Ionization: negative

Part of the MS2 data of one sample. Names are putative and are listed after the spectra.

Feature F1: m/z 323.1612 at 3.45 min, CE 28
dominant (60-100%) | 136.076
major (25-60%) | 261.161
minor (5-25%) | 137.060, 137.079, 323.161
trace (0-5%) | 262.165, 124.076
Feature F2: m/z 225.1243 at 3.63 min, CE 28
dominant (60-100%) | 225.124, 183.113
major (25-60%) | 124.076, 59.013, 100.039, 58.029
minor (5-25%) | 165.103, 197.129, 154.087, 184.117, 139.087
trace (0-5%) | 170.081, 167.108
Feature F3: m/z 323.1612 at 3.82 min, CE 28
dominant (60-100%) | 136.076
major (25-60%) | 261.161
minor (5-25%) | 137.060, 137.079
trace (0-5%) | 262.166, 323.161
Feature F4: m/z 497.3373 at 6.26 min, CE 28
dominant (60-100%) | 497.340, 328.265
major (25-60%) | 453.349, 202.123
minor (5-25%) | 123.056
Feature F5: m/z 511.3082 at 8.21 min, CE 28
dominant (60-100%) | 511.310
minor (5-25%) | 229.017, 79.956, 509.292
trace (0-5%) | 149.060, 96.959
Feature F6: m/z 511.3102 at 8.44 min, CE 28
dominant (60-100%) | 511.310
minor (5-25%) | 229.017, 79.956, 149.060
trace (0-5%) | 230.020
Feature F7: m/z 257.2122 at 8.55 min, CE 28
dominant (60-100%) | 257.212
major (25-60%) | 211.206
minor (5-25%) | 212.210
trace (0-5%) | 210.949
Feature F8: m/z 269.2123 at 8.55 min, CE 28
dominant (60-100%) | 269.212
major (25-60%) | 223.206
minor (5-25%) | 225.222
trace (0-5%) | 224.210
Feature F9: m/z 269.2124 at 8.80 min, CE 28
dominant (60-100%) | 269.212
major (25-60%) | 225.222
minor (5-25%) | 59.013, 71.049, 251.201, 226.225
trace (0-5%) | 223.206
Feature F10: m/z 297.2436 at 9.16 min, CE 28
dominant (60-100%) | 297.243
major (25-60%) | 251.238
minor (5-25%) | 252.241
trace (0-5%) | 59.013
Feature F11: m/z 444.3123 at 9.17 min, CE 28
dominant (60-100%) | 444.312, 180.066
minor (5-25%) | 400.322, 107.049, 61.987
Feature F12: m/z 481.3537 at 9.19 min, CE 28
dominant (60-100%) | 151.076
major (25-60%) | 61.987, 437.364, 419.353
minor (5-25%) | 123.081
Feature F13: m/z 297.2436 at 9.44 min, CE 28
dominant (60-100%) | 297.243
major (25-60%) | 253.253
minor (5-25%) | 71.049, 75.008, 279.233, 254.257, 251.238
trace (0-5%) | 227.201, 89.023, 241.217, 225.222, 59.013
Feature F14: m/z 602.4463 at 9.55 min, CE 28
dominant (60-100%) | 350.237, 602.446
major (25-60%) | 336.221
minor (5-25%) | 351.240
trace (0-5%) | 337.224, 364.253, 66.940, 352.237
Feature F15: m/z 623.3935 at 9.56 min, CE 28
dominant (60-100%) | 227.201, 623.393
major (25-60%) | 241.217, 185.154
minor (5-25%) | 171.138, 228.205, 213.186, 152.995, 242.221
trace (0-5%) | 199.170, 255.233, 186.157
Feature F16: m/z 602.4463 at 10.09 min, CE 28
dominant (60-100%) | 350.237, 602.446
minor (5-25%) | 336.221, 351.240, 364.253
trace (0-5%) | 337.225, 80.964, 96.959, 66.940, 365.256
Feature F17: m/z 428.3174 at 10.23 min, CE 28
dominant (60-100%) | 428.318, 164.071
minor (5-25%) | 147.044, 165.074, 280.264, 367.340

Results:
F1 (323.1612): Composition C16H23N2O5-; not identified further.
F2 (225.1243): Fragments: 183.113 C9H15N2O2-, 124.076 C7H10NO-, 59.013 C2H3O2-. Composition C11H17N2O3-; not identified further.
F3 (323.1612): Composition C16H23N2O5-; not identified further.
F4 (497.3373): Composition C30H45N2O4-; not identified further.
F5 (511.3082): Ion C28H47O6S-, likely [M-H]- of C28H48O6S; structure open. Class: Prenol lipids.
Ranked candidates for C28H48O6S [M-H]-: Cc1c(OS(=O)(=O)O)cc2c(c1C)OC(C)(CCCC(C)CCCC(C)CCCC(C)CO)CC2 (in silico): 0.11; Cc1cc(OS(=O)(=O)O)c(C)c2c1OC(C)(CCCC(C)CCCC(C)CCCC(C)CO)CC2 (in silico): 0.04; other: 0.85
F6 (511.3102): Ion C28H47O6S-, likely [M-H]- of C28H48O6S; structure open. Class: Prenol lipids.
Ranked candidates for C28H48O6S [M-H]-: Cc1c(OS(=O)(=O)O)cc2c(c1C)OC(C)(CCCC(C)CCCC(C)CCCC(C)CO)CC2 (in silico): 0.11; Cc1cc(OS(=O)(=O)O)c(C)c2c1OC(C)(CCCC(C)CCCC(C)CCCC(C)CO)CC2 (in silico): 0.04; other: 0.85
F7 (257.2122): Composition C15H29O3-; not identified further. Class: Fatty Acyls.
F8 (269.2123): Composition C16H29O3-; not identified further.
F9 (269.2124): Assigned ions: 225.222 C15H29O-, 59.013 C2H3O2-. Composition C16H29O3-; not identified further. Class: Fatty Acyls.
F10 (297.2436): Main product ions: 251.238 C17H31O-, 59.013 C2H3O2-. Composition C18H33O3-; not identified further.
F11 (444.3123): Composition C27H42NO4-; not identified further. Class: Carboxylic acids and derivatives.
F12 (481.3537): Composition C28H49O6-; not identified further.
F13 (297.2436): Composition C18H33O3-; not identified further. Class: Fatty Acyls.
F14 (602.4463): Ion C33H64NO6S-, likely [M-H]- of C33H65NO6S; structure open. Class: Fatty Acyls.
F15 (623.3935): Fragments: 241.217 C15H29O2-, 227.201 C14H27O2-, 213.186 C13H25O2-, 185.154 C11H21O2-, 171.138 C10H19O2-, 152.995 C3H6O5P-. [M-H]- of PG 25:0, C31H61O10P (rule-based lipid annotation). Only the total of carbons and double bonds is known.
F16 (602.4463): Ion C33H64NO6S-, likely [M-H]- of C33H65NO6S; structure open. Class: Fatty Acyls.
F17 (428.3174): Composition C27H42NO3-; not identified further. Class: Carboxylic acids and derivatives.
